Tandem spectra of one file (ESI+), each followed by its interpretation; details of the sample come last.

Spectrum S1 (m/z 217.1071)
picco 91.0547: 5.2 C7H7+
picco 93.0704: 32.2 C7H9+
picco 95.0497: 4.3 C6H7O+
picco 95.0861: 12.2 C7H11+
picco 97.0653: 69.9 C6H9O+
picco 99.0445: 9.7 C5H7O2+
picco 105.0703: 4.9 C8H9+
picco 111.0445: 6.4 C6H7O2+
picco 111.0808: 22.2 C7H11O+
picco 112.0478: 4.5
picco 121.0650: 100.0 C8H9O+
picco 123.0807: 26.7
picco 125.0599: 4.9 C7H9O2+
picco 129.0912: 28.9 C7H13O2+
picco 139.0754: 40.3 C8H11O2+
picco 149.0598: 64.0 C9H9O2+
picco 157.0861: 5.2 C8H13O3+
picco 157.1011: 4.5
picco 159.0805: 6.9
picco 167.0703: 30.3 C9H11O3+
picco 171.1015: 9.0 C9H15O3+
picco 173.0961: 4.8
picco 174.1040: 4.0
picco 175.1119: 7.2
picco 181.0860: 20.2 C10H13O3+
picco 185.0809: 56.5 C9H13O4+
picco 200.0998: 6.0
ID: Ion formula C10H17O5+; adduct and structure open. Observed at 4.3 min.

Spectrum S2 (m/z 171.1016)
picco 83.0860: 21.2 C6H11+
picco 93.0703: 29.2 C7H9+
picco 107.0858: 29.1 C8H11+
picco 111.0807: 100.0 C7H11O+
picco 125.0961: 73.0
picco 153.0909: 15.1 C9H13O2+
ID: Ion formula C9H15O3+; adduct and structure open. Class: Lactones. Observed at 4.3 min.

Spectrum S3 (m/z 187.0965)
picco 79.0548: 9.6 C6H7+
picco 81.0705: 80.8 C6H9+
picco 85.0653: 10.6 C5H9O+
picco 93.0704: 11.3 C7H9+
picco 99.0808: 25.3 C6H11O+
picco 109.0651: 100.0 C7H9O+
picco 113.0600: 27.9 C6H9O2+
picco 115.0392: 4.4 C5H7O3+
picco 123.0806: 4.0
picco 127.0755: 77.3 C7H11O2+
picco 137.0597: 90.8 C8H9O2+
picco 141.0909: 90.1 C8H13O2+
picco 155.0702: 11.6 C8H11O3+
picco 169.0859: 14.4 C9H13O3+
ID: Likely formula C9H14O4 ([M+H]+, ion C9H15O4+). Observed at 4.3 min.

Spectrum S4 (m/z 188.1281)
picco 82.0738: 4.6
picco 83.0861: 14.7 C6H11+
picco 93.0703: 17.1 C7H9+
picco 107.0859: 15.6 C8H11+
picco 110.0684: 6.6
picco 111.0807: 99.6 C7H11O+
picco 125.0962: 100.0
picco 128.0788: 5.4
picco 138.0631: 7.6
picco 142.0944: 7.7
picco 153.0909: 50.1 C9H13O2+
picco 171.1015: 13.3 C9H15O3+
ID: Ion formula C9H18NO3+; adduct and structure open. Class: Lactones. Observed at 4.3 min.

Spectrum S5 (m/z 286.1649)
picco 101.0601: 4.6 C5H9O2+
picco 103.0394: 18.0 C4H7O3+
picco 109.0651: 4.3 C7H9O+
picco 111.0444: 100.0 C6H7O2+
picco 121.1014: 19.4
picco 123.0807: 32.8
picco 123.1170: 16.7
picco 139.1118: 25.7 C9H15O+
picco 167.1067: 83.2 C10H15O2+
picco 187.1118: 14.7 C13H15O+
picco 205.1223: 8.1 C13H17O2+
picco 215.1067: 4.8 C14H15O2+
picco 218.1387: 4.5 C10H20NO4+
picco 233.1172: 40.1 C14H17O3+
picco 251.1278: 33.3 C14H19O4+
picco 269.1019: 5.4
picco 269.1379: 16.1
ID: Likely formula C14H20O5 ([M+NH4]+, ion C14H24NO5+). Observed at 4.3 min.

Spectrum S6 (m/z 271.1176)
picco 81.0705: 12.5 C6H9+
picco 95.0861: 10.4 C7H11+
picco 97.0653: 31.6 C6H9O+
picco 99.0445: 27.5 C5H7O2+
picco 105.0703: 9.0 C8H9+
picco 107.0859: 16.3 C8H11+
picco 109.0652: 83.0 C7H9O+
picco 111.0444: 34.8 C6H7O2+
picco 111.0808: 11.2 C7H11O+
picco 119.0858: 10.5 C9H11+
picco 123.0807: 27.8
picco 133.0649: 22.0 C9H9O+
picco 133.1013: 9.5
picco 135.0806: 15.1
picco 137.0962: 10.7
picco 139.0753: 14.2 C8H11O2+
picco 147.0805: 11.8 C10H11O+
picco 147.1169: 9.3 C11H15+
picco 151.0754: 85.3 C9H11O2+
picco 153.0547: 94.1 C8H9O3+
picco 161.0596: 21.9 C10H9O2+
picco 165.0911: 52.5 C10H13O2+
picco 167.0702: 9.5 C9H11O3+
picco 169.0860: 15.1 C9H13O3+
picco 175.0754: 14.0 C11H11O2+
picco 175.1118: 9.2 C12H15O+
picco 179.0703: 21.5 C10H11O3+
picco 179.1064: 11.4 C11H15O2+
picco 193.0860: 48.7 C11H13O3+
picco 195.1018: 9.8 C11H15O3+
picco 203.0703: 16.6 C12H11O3+
picco 207.1016: 12.3 C12H15O3+
picco 211.0965: 100.0 C11H15O4+
picco 217.1221: 10.0
picco 235.1331: 10.1
picco 253.1065: 17.4
ID: Likely formula C13H18O6 ([M+H]+, ion C13H19O6+). Observed at 4.3 min.
Possible structures for C13H18O6 [M+H]+ (probability): COC1=CC(=O)OC12OC(C)(O)C(C)C2CC(C)=O (in silico) (12%); C=C1C(=O)C(C)(C(=O)OC)C(CCC(=O)O)OC1C (7%); not listed (81%)

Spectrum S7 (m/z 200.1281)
picco 95.0860: 15.0 C7H11+
picco 107.0495: 11.9 C7H7O+
picco 119.0858: 8.9 C9H11+
picco 121.1014: 17.4
picco 123.0807: 59.2
picco 147.0805: 23.7 C10H11O+
picco 165.0911: 100.0 C10H13O2+
picco 183.1017: 13.3 C10H15O3+
ID: Ion formula C10H18NO3+; adduct and structure open. Observed at 4.3 min.

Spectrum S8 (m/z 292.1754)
picco 81.0705: 10.7 C6H9+
picco 97.0653: 26.9 C6H9O+
picco 99.0445: 10.6 C5H7O2+
picco 101.0601: 19.1 C5H9O2+
picco 107.0859: 9.4 C8H11+
picco 109.0652: 61.7 C7H9O+
picco 109.1015: 6.9 C8H13+
picco 111.0444: 15.3 C6H7O2+
picco 113.0600: 9.5 C6H9O2+
picco 115.0757: 23.1 C6H11O2+
picco 121.1014: 12.8
picco 123.0807: 24.5
picco 123.1170: 12.0
picco 125.0963: 6.5
picco 127.0755: 16.9 C7H11O2+
picco 131.0704: 100.0 C6H11O3+
picco 135.0806: 14.3
picco 139.0755: 9.3 C8H11O2+
picco 143.1067: 7.3 C8H15O2+
picco 165.1275: 10.8 C11H17O+
picco 167.1068: 6.9 C10H15O2+
picco 169.0860: 52.5
picco 171.1018: 19.6 C9H15O3+
picco 175.1118: 6.8 C12H15O+
picco 179.1068: 10.6 C11H15O2+
picco 183.1381: 20.3 C11H19O2+
picco 186.0914: 8.5
picco 193.1224: 23.7 C12H17O2+
picco 197.0808: 6.8 C10H13O4+
picco 211.1330: 20.2 C12H19O3+
picco 221.1173: 7.6 C13H17O3+
picco 229.1435: 36.1 C12H21O4+
picco 239.1281: 8.5 C13H19O4+
picco 257.1380: 14.4
picco 260.1280: 13.7
picco 275.1483: 15.6
ID: Ion formula C13H26NO6+; adduct and structure open. Observed at 4.4 min.

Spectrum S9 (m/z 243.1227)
picco 81.0705: 5.4 C6H9+
picco 93.0704: 4.7 C7H9+
picco 95.0861: 5.8 C7H11+
picco 97.0653: 6.1 C6H9O+
picco 99.0445: 100.0 C5H7O2+
picco 105.0702: 4.8 C8H9+
picco 107.0859: 12.8 C8H11+
picco 109.0651: 26.3 C7H9O+
picco 109.1015: 8.1 C8H13+
picco 111.0444: 7.1 C6H7O2+
picco 119.0858: 9.8 C9H11+
picco 121.0650: 5.4 C8H9O+
picco 121.1014: 4.9
picco 123.0807: 14.3
picco 125.0599: 11.3 C7H9O2+
picco 133.0649: 5.5 C9H9O+
picco 133.1013: 7.0
picco 135.0442: 10.8
picco 137.0961: 28.4
picco 139.0754: 6.8 C8H11O2+
picco 141.0911: 4.9 C8H13O2+
picco 147.0805: 6.4 C10H11O+
picco 151.0755: 6.4 C9H11O2+
picco 153.0547: 8.6 C8H9O3+
picco 161.0598: 4.4 C10H9O2+
picco 161.0961: 14.5 C11H13O+
picco 165.0911: 16.7 C10H13O2+
picco 167.0703: 14.5 C9H11O3+
picco 169.0860: 9.2 C9H13O3+
picco 179.1067: 52.5 C11H15O2+
picco 183.1018: 19.3 C10H15O3+
picco 193.0861: 5.2 C11H13O3+
picco 197.1172: 6.5 C11H17O3+
picco 207.1017: 19.0 C12H15O3+
picco 225.1122: 16.6 C12H17O4+
picco 243.1220: 9.4 C12H19O5+ precursor
ID: Ion formula C12H19O5+; adduct and structure open. Observed at 4.4 min.

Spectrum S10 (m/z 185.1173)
picco 77.0391: 7.1 C6H5+
picco 79.0548: 39.1 C6H7+
picco 81.0704: 12.4 C6H9+
picco 83.0497: 4.0 C5H7O+
picco 85.0289: 8.6 C4H5O2+
picco 91.0546: 4.1 C7H7+
picco 93.0703: 16.9 C7H9+
picco 95.0496: 8.1 C6H7O+
picco 95.0859: 8.3 C7H11+
picco 97.0652: 18.2 C6H9O+
picco 99.0808: 8.2 C6H11O+
picco 105.0702: 11.1 C8H9+
picco 107.0495: 30.1 C7H7O+
picco 107.0858: 100.0 C8H11+
picco 109.0650: 42.0 C7H9O+
picco 111.0443: 35.2 C6H7O2+
picco 111.0806: 5.3 C7H11O+
picco 121.1013: 54.3
picco 123.0806: 4.6
picco 125.0598: 43.6 C7H9O2+
picco 125.0961: 16.9
picco 131.0855: 9.0 C10H11+
picco 135.0441: 74.0
picco 139.0753: 7.5 C8H11O2+
picco 139.1117: 20.9 C9H15O+
picco 149.0960: 69.9 C10H13O+
picco 153.0545: 33.7
picco 167.0702: 6.1
picco 167.1066: 69.1 C10H15O2+
picco 185.1169: 5.7 C10H17O3+ precursor
ID: Likely formula C10H16O3 ([M+H]+, ion C10H17O3+). Observed at 4.4 min.

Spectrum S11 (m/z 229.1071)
picco 81.0705: 12.3 C6H9+
picco 93.0704: 4.7 C7H9+
picco 95.0860: 4.0 C7H11+
picco 105.0703: 18.8 C8H9+
picco 107.0859: 7.8 C8H11+
picco 109.0652: 100.0 C7H9O+
picco 123.0807: 12.8
picco 133.0650: 4.5 C9H9O+
picco 137.0598: 46.0 C8H9O2+
picco 141.0911: 11.4 C8H13O2+
picco 151.0755: 25.4 C9H11O2+
picco 155.0703: 19.0 C8H11O3+
picco 165.0911: 7.5 C10H13O2+
picco 169.0860: 21.4 C9H13O3+
picco 179.0703: 32.5 C10H11O3+
picco 183.1017: 28.9 C10H15O3+
picco 197.0810: 5.4 C10H13O4+
picco 211.0966: 11.1 C11H15O4+
ID: Likely formula C11H16O5 ([M+H]+, ion C11H17O5+). Observed at 4.4 min.

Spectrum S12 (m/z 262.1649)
picco 85.0654: 5.7 C5H9O+
picco 95.0861: 21.2 C7H11+
picco 97.0653: 62.3 C6H9O+
picco 99.0445: 50.3 C5H7O2+
picco 99.0809: 8.7 C6H11O+
picco 101.0602: 7.9 C5H9O2+
picco 107.0859: 7.5 C8H11+
picco 109.0652: 5.8 C7H9O+
picco 109.1016: 6.8 C8H13+
picco 111.0445: 8.0 C6H7O2+
picco 111.0808: 15.6 C7H11O+
picco 113.0601: 9.7 C6H9O2+
picco 115.0757: 12.7 C6H11O2+
picco 121.1014: 6.5
picco 123.0807: 12.3
picco 129.0912: 19.0 C7H13O2+
picco 131.0705: 100.0 C6H11O3+
picco 137.0962: 12.2
picco 139.0755: 20.8 C8H11O2+
picco 149.0962: 8.1 C10H13O+
picco 157.0860: 11.2 C8H13O3+
picco 163.1119: 5.9 C11H15O+
picco 167.0705: 8.7 C9H11O3+
picco 167.1068: 6.8 C10H15O2+
picco 169.0865: 6.1 C9H13O3+
picco 177.0911: 11.5 C11H13O2+
picco 181.1230: 5.9 C11H17O2+
picco 185.0810: 13.0 C9H13O4+
picco 191.1068: 7.7 C12H15O2+
picco 199.0966: 5.8 C10H15O4+
picco 209.1177: 13.3 C12H17O3+
picco 217.1072: 10.2 C10H17O5+
picco 227.0932: 7.4
picco 227.1280: 22.7 C12H19O4+
picco 245.1019: 8.6
picco 245.1382: 7.8 C12H21O5+
ID: Likely formula C12H20O5 ([M+NH4]+, ion C12H24NO5+). Observed at 4.5 min.

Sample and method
Source given for the study: environmental samples
Mass spectrometer: Q Exactive
Sample: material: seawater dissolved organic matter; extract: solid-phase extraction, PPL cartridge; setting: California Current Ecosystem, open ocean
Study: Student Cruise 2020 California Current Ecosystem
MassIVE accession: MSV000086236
